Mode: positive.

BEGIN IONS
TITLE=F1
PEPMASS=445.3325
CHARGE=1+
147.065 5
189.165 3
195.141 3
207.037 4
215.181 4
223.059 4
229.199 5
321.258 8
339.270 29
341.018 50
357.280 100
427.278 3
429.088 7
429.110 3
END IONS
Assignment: Fragment formulas: 357.280 C24H37O2+, 339.270 C24H35O+, 229.199 C17H25+, 147.065 C6H11O4+. The ion is C28H45O4+. RT = 1170 s

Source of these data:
Instrument: TripleTOF 5600
Run type: medium control
Treatment: 1 M NaCl (optimal)
Method: TripleTOF 5600+ positive, Phenyl-Hexyl nanoLC
Material: culture medium
Dataset: Untargeted Metabolomics of cell-free extracts from Aspergillus sydowii grown under low- and high-salt conditions
Keywords: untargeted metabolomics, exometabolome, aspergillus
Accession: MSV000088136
